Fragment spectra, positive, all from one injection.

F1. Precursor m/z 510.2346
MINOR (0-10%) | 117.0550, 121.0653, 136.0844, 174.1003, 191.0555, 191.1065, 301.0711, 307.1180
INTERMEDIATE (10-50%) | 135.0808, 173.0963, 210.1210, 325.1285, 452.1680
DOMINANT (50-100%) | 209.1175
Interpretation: Ion C25H36NO10+, likely [M+NH4]+ of C25H32O10; structure open. Likely class: Benzene and substituted derivatives. Observed at 6.1 min.
Peak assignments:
  452.1680: C22H28O10+•
  325.1285: C16H21O7+
  307.1180: C16H19O6+
  209.1175: C12H17O3+
  191.1065: C12H15O2+
  191.0555: C7H11O6+
  173.0963: C12H13O+
  135.0808: C9H11O+
  117.0550: C5H9O3+

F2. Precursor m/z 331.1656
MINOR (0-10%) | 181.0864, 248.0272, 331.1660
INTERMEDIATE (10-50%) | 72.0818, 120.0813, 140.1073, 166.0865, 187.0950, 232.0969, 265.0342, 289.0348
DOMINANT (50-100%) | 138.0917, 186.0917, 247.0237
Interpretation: Composition C18H23N2O4+; not identified further. Likely class: Carboxylic acids and derivatives. Observed at 6.9 min.
Peak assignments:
  331.1660: precursor
  232.0969: C13H14NO3+ loss of C5H9NO
  186.0917: C12H12NO+
  181.0864: C10H13O3+
  166.0865: C9H12NO2+
  140.1073: C8H14NO+
  138.0917: C8H12NO+
  120.0813: C8H10N+
  72.0818: C4H10N+

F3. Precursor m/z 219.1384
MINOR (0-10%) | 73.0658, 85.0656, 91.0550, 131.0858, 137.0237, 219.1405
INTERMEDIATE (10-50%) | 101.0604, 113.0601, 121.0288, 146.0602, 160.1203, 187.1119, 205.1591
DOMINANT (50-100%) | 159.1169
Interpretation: Composition C14H19O2+; not identified further. Possibly formed in the source. Observed at 6.5 min.
Peak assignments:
  219.1405: precursor
  187.1119: C13H15O+ loss of CH4O
  159.1169: C12H15+ loss of C2H4O2
  131.0858: C10H11+ loss of C4H8O2
  121.0288: C7H5O2+ loss of C7H14
  113.0601: C6H9O2+
  101.0604: C5H9O2+
  91.0550: C7H7+
  85.0656: C5H9O+
  73.0658: C4H9O+

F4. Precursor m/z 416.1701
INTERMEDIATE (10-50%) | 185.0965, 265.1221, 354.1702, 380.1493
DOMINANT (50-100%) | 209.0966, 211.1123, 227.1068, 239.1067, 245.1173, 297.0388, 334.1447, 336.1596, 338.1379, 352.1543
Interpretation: Ion C22H26NO7+, likely [M+H]+ of C22H25NO7; structure open. Likely class: Prenol lipids. Observed at 6.4 min.
Structure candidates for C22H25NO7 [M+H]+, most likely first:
  50% CC(C=CC=C(C)C(=O)C12OC1C(O)(CCO)NC2=O)=CC(C)=CC1=CCOC1=O
  50% something else
Peak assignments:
  380.1493: C22H22NO5+ loss of 2 H2O
  354.1702: C21H24NO4+ loss of CH2O3
  352.1543: C21H22NO4+ loss of CH2O2 + H2O
  338.1379: C17H22O7+•
  336.1596: C21H22NO3+ loss of CH4O4
  334.1447: C21H20NO3+ loss of CH6O4
  245.1173: C15H17O3+
  239.1067: C16H15O2+
  227.1068: C15H15O2+
  211.1123: C15H15O+
  209.0966: C15H13O+
  185.0965: C13H13O+

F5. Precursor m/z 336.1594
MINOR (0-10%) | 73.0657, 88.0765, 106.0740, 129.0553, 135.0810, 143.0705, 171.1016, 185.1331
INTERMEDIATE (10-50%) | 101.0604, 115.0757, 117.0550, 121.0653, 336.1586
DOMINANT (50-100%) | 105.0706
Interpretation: Composition C21H22NO3+; not identified further. Possibly formed in the source. Observed at 7.0 min.
Peak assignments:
  336.1586: precursor
  185.1331: C14H17+
  171.1016: C9H15O3+
  143.0705: C7H11O3+
  135.0810: C9H11O+
  129.0553: C6H9O3+
  121.0653: C8H9O+
  117.0550: C5H9O3+
  115.0757: C6H11O2+
  105.0706: C8H9+
  101.0604: C5H9O2+
  88.0765: C4H10NO+
  73.0657: C4H9O+

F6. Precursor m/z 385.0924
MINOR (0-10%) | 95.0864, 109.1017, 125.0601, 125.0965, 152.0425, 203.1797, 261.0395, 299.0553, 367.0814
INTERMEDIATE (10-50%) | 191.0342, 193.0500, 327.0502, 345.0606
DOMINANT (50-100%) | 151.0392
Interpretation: Ion C20H17O8+, likely [M+H]+ of C20H16O8; structure open. Likely class: Benzene and substituted derivatives. Observed at 6.9 min.
Structure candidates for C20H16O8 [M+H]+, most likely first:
  18% SEK 15, Cc1cc(O)cc(O)c1C(=O)c1c(O)cc(O)cc1Cc1cc(O)cc(=O)o1
  82% something else
Peak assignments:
  367.0814: C20H15O7+ loss of H2O
  345.0606: C17H13O8+ loss of C3H4
  327.0502: C17H11O7+ loss of C3H6O
  299.0553: C16H11O6+ loss of C4H6O2
  261.0395: C13H9O6+
  193.0500: C10H9O4+
  191.0342: C10H7O4+
  151.0392: C8H7O3+
  125.0601: C7H9O2+

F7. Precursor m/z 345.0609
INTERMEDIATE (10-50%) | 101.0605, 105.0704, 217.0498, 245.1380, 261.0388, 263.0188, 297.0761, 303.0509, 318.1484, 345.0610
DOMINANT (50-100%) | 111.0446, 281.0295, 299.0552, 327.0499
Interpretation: Formula only (level 4): ion C17H13O8+; adduct uncertain. Co-elutes with F6, which gives this ion as a fragment: possibly formed in the source. Observed at 7.0 min.
Peak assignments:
  345.0610: precursor
  327.0499: C17H11O7+ loss of H2O
  303.0509: C15H11O7+ loss of C2H2O
  299.0552: C16H11O6+ loss of CH2O2
  281.0295: C12H9O8+ loss of C5H4
  263.0188: C12H7O7+ loss of C5H6O
  217.0498: C12H9O4+
  111.0446: C6H7O2+

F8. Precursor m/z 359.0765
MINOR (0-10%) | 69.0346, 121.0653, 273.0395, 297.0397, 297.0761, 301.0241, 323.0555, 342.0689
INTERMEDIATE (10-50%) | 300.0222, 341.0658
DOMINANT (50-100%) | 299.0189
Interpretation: The ion is best explained as C18H15O8+. Observed at 6.9 min.
Peak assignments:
  341.0658: C18H13O7+ loss of H2O
  297.0761: C17H13O5+ loss of CH2O3
  69.0346: C4H5O+

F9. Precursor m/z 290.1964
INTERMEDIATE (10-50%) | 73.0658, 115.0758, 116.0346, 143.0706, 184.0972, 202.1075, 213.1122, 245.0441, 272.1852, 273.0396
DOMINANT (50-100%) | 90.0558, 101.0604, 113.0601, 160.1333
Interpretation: Ion C14H28NO5+, likely [M+H]+ of C14H27NO5; structure open. Observed at 7.0 min.
Structure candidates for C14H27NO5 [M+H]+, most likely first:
  31% CCCCCOC(=O)CCNC(=O)C(O)C(C)(C)CO
  20% CC(C)(C)COC(=O)CCNC(=O)C(O)C(C)(C)CO
  4% CC(C)CCOC(=O)CCNC(=O)C(O)C(C)(C)CO (in silico)
  45% something else
Peak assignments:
  213.1122: C11H17O4+ loss of C3H11NO
  202.1075: C9H16NO4+ loss of C5H12O
  160.1333: C8H18NO2+
  143.0706: C7H11O3+
  116.0346: C4H6NO3+
  115.0758: C6H11O2+
  113.0601: C6H9O2+
  101.0604: C5H9O2+
  90.0558: C3H8NO2+
  73.0658: C4H9O+

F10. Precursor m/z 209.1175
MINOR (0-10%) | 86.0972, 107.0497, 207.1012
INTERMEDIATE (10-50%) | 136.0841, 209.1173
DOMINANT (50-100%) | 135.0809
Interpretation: Composition C12H17O3+; not identified further. Observed at 6.0 min.
Peak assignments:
  209.1173: precursor
  135.0809: C9H11O+ loss of C3H6O2
  107.0497: C7H7O+

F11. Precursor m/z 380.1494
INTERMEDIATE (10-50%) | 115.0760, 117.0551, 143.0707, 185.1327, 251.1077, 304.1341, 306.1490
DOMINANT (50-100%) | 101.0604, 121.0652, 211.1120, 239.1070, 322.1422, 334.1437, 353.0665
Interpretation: Composition C22H22NO5+; not identified further. Possibly formed in the source. Observed at 6.4 min.
Peak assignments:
  334.1437: C21H20NO3+ loss of CH2O2
  306.1490: C20H20NO2+ loss of C2H2O3
  304.1341: C20H18NO2+ loss of C2H4O3
  251.1077: C17H15O2+
  239.1070: C16H15O2+
  211.1120: C15H15O+
  185.1327: C14H17+
  143.0707: C7H11O3+
  121.0652: C8H9O+
  117.0551: C5H9O3+
  115.0760: C6H11O2+
  101.0604: C5H9O2+

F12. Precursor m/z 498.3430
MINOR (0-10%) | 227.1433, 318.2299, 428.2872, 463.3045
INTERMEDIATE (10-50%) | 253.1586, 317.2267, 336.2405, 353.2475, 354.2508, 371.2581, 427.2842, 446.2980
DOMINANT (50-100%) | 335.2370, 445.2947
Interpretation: Ion C27H48NO7+, likely [M+NH4]+ of C27H44O7; structure open. Likely class: Steroids and steroid derivatives. Observed at 7.0 min.
Structure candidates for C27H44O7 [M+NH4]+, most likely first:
  20% CC(CCC(=O)OCC(O)CO)C1CCC2C3C(=O)CC4CC(O)CCC4(C)C3CC(O)C12C (in silico)
  80% something else
Peak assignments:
  445.2947: C27H41O5+ loss of 2 H2O + NH3
  427.2842: C27H39O4+ loss of H9NO3
  371.2581: C24H35O3+
  353.2475: C24H33O2+
  335.2370: C24H31O+
  253.1586: C18H21O+
  227.1433: C16H19O+

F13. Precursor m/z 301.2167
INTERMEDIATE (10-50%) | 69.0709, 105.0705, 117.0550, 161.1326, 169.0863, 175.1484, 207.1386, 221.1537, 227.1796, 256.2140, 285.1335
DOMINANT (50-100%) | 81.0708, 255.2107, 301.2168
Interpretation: Ion formula probably C20H29O2+. Observed at 6.7 min.
Peak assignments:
  301.2168: precursor
  255.2107: C19H27+ loss of CH2O2
  227.1796: C17H23+ loss of C3H6O2
  221.1537: C14H21O2+ loss of C6H8
  207.1386: C13H19O2+ loss of C7H10
  175.1484: C13H19+
  161.1326: C12H17+
  105.0705: C8H9+
  81.0708: C6H9+
  69.0709: C5H9+

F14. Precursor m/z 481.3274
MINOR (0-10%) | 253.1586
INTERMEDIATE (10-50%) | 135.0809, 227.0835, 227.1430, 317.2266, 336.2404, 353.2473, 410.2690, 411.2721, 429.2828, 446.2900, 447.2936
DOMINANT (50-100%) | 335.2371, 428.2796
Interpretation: Ion C26H45N2O6+, likely [M+NH4]+ of C26H41NO6; structure open. Likely class: Steroids and steroid derivatives. Observed at 6.4 min.
Structure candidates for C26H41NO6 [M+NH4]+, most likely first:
  60% 7-oxo-glycodeoxycholate, CC(CCC(=O)NCC(=O)O)C1CCC2C3C(=O)CC4CC(O)CCC4(C)C3CC(O)C12C
  40% something else
Peak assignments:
  446.2900: C26H40NO5+ loss of H2O + NH3
  428.2796: C26H38NO4+ loss of 2 H2O + NH3
  410.2690: C26H36NO3+ loss of H9NO3
  353.2473: C24H33O2+
  335.2371: C24H31O+
  317.2266: C24H29+
  253.1586: C18H21O+
  227.1430: C16H19O+
  135.0809: C9H11O+

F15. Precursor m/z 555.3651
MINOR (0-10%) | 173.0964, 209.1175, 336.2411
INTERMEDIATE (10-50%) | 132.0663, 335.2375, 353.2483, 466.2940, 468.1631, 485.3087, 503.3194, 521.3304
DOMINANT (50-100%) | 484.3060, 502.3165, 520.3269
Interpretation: Ion C29H51N2O8+, likely [M+NH4]+ of C29H47NO8; structure open. Likely class: Steroids and steroid derivatives. Observed at 6.0 min.
Structure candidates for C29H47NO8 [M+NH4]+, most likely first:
  16% CC(CCC(=O)NCC(=O)OCC(O)CO)C1CCC2C3C(=O)CC4CC(O)CCC4(C)C3CC(O)C12C (in silico)
  84% something else
Peak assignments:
  520.3269: C29H46NO7+ loss of H2O + NH3
  502.3165: C29H44NO6+ loss of 2 H2O + NH3
  484.3060: C29H42NO5+ loss of H9NO3
  466.2940: C26H42O7+•
  209.1175: C12H17O3+
  173.0964: C12H13O+
  132.0663: C5H10NO3+

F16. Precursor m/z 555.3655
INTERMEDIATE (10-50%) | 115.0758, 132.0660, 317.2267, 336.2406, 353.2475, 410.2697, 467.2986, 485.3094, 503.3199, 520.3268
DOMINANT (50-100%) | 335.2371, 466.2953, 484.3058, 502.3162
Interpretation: Ion C29H51N2O8+, likely [M+NH4]+ of C29H47NO8; structure open. Likely class: Steroids and steroid derivatives. Observed at 6.6 min.
Structure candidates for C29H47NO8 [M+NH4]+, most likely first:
  16% CC(CCC(=O)NCC(=O)OCC(O)CO)C1CCC2C3C(=O)CC4CC(O)CCC4(C)C3CC(O)C12C (in silico)
  84% something else
Peak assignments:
  520.3268: C29H46NO7+ loss of H2O + NH3
  502.3162: C29H44NO6+ loss of 2 H2O + NH3
  484.3058: C29H42NO5+ loss of H9NO3
  466.2953: C29H40NO4+ loss of H11NO4
  410.2697: C26H36NO3+
  132.0660: C5H10NO3+
  115.0758: C6H11O2+

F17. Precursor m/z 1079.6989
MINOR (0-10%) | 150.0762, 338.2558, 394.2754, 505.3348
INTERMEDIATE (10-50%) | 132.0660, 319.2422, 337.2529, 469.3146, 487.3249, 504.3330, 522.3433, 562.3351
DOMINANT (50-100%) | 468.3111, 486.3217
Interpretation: Composition C58H99N2O16+; not identified further. Likely class: Steroids and steroid derivatives. Observed at 6.7 min.
Structure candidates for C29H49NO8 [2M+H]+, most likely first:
  10% CC(CCC(=O)NCC(=O)OCC(O)CO)C1CCC2C3C(O)CC4CC(O)CCC4(C)C3CC(O)C12C (in silico)
  90% something else
Peak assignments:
  504.3330: C29H46NO6+
  486.3217: C29H44NO5+
  468.3111: C29H42NO4+
  394.2754: C26H36NO2+
  337.2529: C24H33O+
  319.2422: C24H31+
  150.0762: C5H12NO4+
  132.0660: C5H10NO3+

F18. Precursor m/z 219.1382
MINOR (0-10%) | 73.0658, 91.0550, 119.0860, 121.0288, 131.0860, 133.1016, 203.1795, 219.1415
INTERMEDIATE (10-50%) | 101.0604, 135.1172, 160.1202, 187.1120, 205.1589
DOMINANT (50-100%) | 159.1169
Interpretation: Composition C14H19O2+; not identified further. Observed at 6.9 min.
Peak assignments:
  187.1120: C13H15O+ loss of CH4O
  159.1169: C12H15+ loss of C2H4O2
  135.1172: C10H15+ loss of C4H4O2
  133.1016: C10H13+ loss of C4H6O2
  131.0860: C10H11+ loss of C4H8O2
  121.0288: C7H5O2+ loss of C7H14
  119.0860: C9H11+
  101.0604: C5H9O2+
  91.0550: C7H7+
  73.0658: C4H9O+

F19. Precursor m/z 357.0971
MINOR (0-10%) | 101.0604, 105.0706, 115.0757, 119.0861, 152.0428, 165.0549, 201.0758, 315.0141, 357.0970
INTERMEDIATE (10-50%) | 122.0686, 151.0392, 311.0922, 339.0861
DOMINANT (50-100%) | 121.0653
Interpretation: The ion is best explained as C19H17O7+. Observed at 6.7 min.
Peak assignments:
  357.0970: precursor
  339.0861: C19H15O6+ loss of H2O
  311.0922: C18H15O5+ loss of CH2O2
  165.0549: C9H9O3+
  151.0392: C8H7O3+
  121.0653: C8H9O+
  119.0861: C9H11+
  105.0706: C8H9+
  101.0604: C5H9O2+

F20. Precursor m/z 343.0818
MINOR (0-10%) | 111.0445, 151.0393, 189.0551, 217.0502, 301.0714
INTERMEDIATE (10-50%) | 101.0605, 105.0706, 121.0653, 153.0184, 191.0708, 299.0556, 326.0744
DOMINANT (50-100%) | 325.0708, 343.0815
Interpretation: Formula only (level 4): ion C18H15O7+; adduct uncertain. Observed at 6.3 min.
Peak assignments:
  343.0815: precursor
  325.0708: C18H13O6+ loss of H2O
  301.0714: C16H13O6+ loss of C2H2O
  299.0556: C16H11O6+ loss of C2H4O
  217.0502: C12H9O4+
  191.0708: C11H11O3+
  189.0551: C11H9O3+
  153.0184: C7H5O4+
  151.0393: C8H7O3+
  121.0653: C8H9O+
  111.0445: C6H7O2+
  105.0706: C8H9+

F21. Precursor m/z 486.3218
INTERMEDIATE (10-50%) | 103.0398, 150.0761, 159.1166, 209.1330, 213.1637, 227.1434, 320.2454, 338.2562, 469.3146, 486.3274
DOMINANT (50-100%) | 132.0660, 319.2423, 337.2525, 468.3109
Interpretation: Ion formula probably C29H44NO5+. Co-elutes with F17, which gives this ion as a fragment: possibly formed in the source. Observed at 6.7 min.
Peak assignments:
  486.3274: precursor
  468.3109: C29H42NO4+ loss of H2O
  337.2525: C24H33O+
  319.2423: C24H31+
  227.1434: C16H19O+
  213.1637: C16H21+
  209.1330: C16H17+
  159.1166: C12H15+
  150.0761: C5H12NO4+
  132.0660: C5H10NO3+
  103.0398: C4H7O3+

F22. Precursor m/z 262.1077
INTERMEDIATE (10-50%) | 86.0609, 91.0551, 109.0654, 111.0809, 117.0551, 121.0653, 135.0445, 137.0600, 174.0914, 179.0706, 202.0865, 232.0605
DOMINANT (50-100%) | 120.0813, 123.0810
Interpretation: Ion formula probably C14H16NO4+. Observed at 6.7 min.
Peak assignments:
  232.0605: C12H10NO4+ loss of C2H6
  202.0865: C12H12NO2+ loss of C2H4O2
  179.0706: C10H11O3+ loss of C4H5NO
  174.0914: C11H12NO+ loss of C3H4O3
  137.0600: C8H9O2+
  135.0445: C8H7O2+
  123.0810: C8H11O+
  121.0653: C8H9O+
  120.0813: C8H10N+
  117.0551: C5H9O3+
  111.0809: C7H11O+
  109.0654: C7H9O+
  91.0551: C7H7+
  86.0609: C4H8NO+

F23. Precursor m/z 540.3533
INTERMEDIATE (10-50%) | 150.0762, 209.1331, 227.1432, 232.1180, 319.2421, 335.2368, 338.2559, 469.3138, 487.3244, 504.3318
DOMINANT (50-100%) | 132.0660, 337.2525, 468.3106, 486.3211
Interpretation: Ion C29H50NO8+, likely [M+H]+ of C29H49NO8; structure open. Likely class: Steroids and steroid derivatives. Observed at 6.7 min.
Structure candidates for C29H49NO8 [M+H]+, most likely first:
  21% CC(CCC(=O)NCC(=O)OCC(O)CO)C1CCC2C3C(O)CC4CC(O)CCC4(C)C3CC(O)C12C (in silico)
  79% something else
Peak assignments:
  504.3318: C29H46NO6+ loss of 2 H2O
  232.1180: C10H18NO5+
  227.1432: C16H19O+
  209.1331: C16H17+
  150.0762: C5H12NO4+
  132.0660: C5H10NO3+

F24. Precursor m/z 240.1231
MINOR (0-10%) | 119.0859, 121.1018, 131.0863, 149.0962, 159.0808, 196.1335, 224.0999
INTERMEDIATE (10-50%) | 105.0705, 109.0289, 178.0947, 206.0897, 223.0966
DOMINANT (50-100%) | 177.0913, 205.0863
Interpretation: Composition C12H18NO4+; not identified further. Observed at 6.3 min.
Peak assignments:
  223.0966: C12H15O4+ loss of NH3
  205.0863: C12H13O3+ loss of H2O + NH3
  196.1335: C11H18NO2+ loss of CO2
  177.0913: C11H13O2+ loss of CH5NO2
  159.0808: C11H11O+ loss of CH7NO3
  149.0962: C10H13O+ loss of C2H5NO3
  109.0289: C6H5O2+
  105.0705: C8H9+

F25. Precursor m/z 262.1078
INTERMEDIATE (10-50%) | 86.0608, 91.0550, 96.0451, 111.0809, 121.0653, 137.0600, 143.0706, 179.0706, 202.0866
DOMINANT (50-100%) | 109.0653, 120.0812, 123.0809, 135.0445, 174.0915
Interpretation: Ion formula probably C14H16NO4+. Observed at 6.4 min.
Peak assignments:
  202.0866: C12H12NO2+ loss of C2H4O2
  179.0706: C10H11O3+ loss of C4H5NO
  174.0915: C11H12NO+ loss of C3H4O3
  143.0706: C7H11O3+
  137.0600: C8H9O2+
  135.0445: C8H7O2+
  123.0809: C8H11O+
  121.0653: C8H9O+
  120.0812: C8H10N+
  111.0809: C7H11O+
  109.0653: C7H9O+
  96.0451: C5H6NO+
  91.0550: C7H7+
  86.0608: C4H8NO+

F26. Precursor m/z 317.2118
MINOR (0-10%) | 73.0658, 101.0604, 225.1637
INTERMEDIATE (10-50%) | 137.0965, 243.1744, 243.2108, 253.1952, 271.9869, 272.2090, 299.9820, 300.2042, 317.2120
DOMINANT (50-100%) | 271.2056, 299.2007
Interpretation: Composition C20H29O3+; not identified further. Observed at 6.0 min.
Peak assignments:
  317.2120: precursor
  299.2007: C20H27O2+ loss of H2O
  271.2056: C19H27O+ loss of CH2O2
  253.1952: C19H25+ loss of CH2O2 + H2O
  243.2108: C18H27+ loss of C2H2O3
  243.1744: C17H23O+ loss of C3H6O2
  225.1637: C17H21+ loss of C3H8O3
  137.0965: C9H13O+
  101.0604: C5H9O2+
  73.0658: C4H9O+

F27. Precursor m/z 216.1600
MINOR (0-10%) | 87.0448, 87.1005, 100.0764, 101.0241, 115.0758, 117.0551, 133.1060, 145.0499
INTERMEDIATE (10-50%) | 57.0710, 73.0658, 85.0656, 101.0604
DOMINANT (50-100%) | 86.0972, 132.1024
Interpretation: Ion C11H22NO3+, likely [M+H]+ of C11H21NO3; structure open. Likely class: Carboxylic acids and derivatives. Observed at 6.6 min.
Structure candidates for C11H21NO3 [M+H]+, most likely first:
  5% 4-methyl-2-(3-methylbutanoylamino)pentanoic acid, CC(C)CC(=O)NC(CC(C)C)C(=O)O (in silico)
  5% 4-methyl-2-(2-methylbutanoylamino)pentanoic acid, CCC(C)C(=O)NC(CC(C)C)C(=O)O
  90% something else
Peak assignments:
  132.1024: C6H14NO2+ loss of C5H8O
  117.0551: C5H9O3+ loss of C6H13N
  115.0758: C6H11O2+
  101.0604: C5H9O2+
  101.0241: C4H5O3+
  100.0764: C5H10NO+
  87.0448: C4H7O2+
  86.0972: C5H12N+
  85.0656: C5H9O+
  73.0658: C4H9O+
  57.0710: C4H9+

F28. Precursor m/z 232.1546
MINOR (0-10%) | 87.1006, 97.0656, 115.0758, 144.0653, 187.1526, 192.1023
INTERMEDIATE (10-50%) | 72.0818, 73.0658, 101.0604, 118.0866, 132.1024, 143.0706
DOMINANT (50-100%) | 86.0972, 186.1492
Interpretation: Composition C11H22NO4+; not identified further. Likely class: Carboxylic acids and derivatives. Observed at 5.9 min.
Peak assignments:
  186.1492: C10H20NO2+ loss of CH2O2
  144.0653: C6H10NO3+ loss of C5H12O
  143.0706: C7H11O3+ loss of C4H11NO
  132.1024: C6H14NO2+
  118.0866: C5H12NO2+
  115.0758: C6H11O2+
  101.0604: C5H9O2+
  97.0656: C6H9O+
  86.0972: C5H12N+
  73.0658: C4H9O+
  72.0818: C4H10N+

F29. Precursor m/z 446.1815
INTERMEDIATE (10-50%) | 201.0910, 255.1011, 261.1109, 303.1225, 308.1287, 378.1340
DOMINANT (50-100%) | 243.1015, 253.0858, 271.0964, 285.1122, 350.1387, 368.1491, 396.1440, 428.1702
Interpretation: Ion formula probably C23H28NO8+. Observed at 6.3 min.
Peak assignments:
  428.1702: C23H26NO7+ loss of H2O
  396.1440: C22H22NO6+ loss of CH6O2
  378.1340: C22H20NO5+ loss of CH8O3
  368.1491: C21H22NO5+ loss of C2H6O3
  350.1387: C21H20NO4+ loss of C2H8O4
  308.1287: C19H18NO3+
  303.1225: C17H19O5+
  285.1122: C17H17O4+
  271.0964: C16H15O4+
  253.0858: C16H13O3+
  243.1015: C15H15O3+
  201.0910: C13H13O2+

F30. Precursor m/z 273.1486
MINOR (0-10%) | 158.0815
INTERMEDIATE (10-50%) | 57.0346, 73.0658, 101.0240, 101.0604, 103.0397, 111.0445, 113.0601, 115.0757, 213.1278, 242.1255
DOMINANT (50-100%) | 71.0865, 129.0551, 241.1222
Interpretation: Composition C17H21O3+; not identified further. Observed at 6.7 min.
Peak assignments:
  241.1222: C16H17O2+ loss of CH4O
  213.1278: C15H17O+ loss of C2H4O2
  129.0551: C6H9O3+
  115.0757: C6H11O2+
  113.0601: C6H9O2+
  111.0445: C6H7O2+
  103.0397: C4H7O3+
  101.0604: C5H9O2+
  101.0240: C4H5O3+
  73.0658: C4H9O+
  71.0865: C5H11+
  57.0346: C3H5O+

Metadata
Organism: Fusarium fujikuroi
MS platform: Q Exactive
Sample metadata: medium: low-nitrogen ICI medium (6 mM NH4NO3); material: culture extract; treatment: conditioned medium of R. solanacearum ΔrmyA mutant (no ralsolamycin)
Project: Fusarium
Keywords: Co-Culture 10% ICI 100% ICI
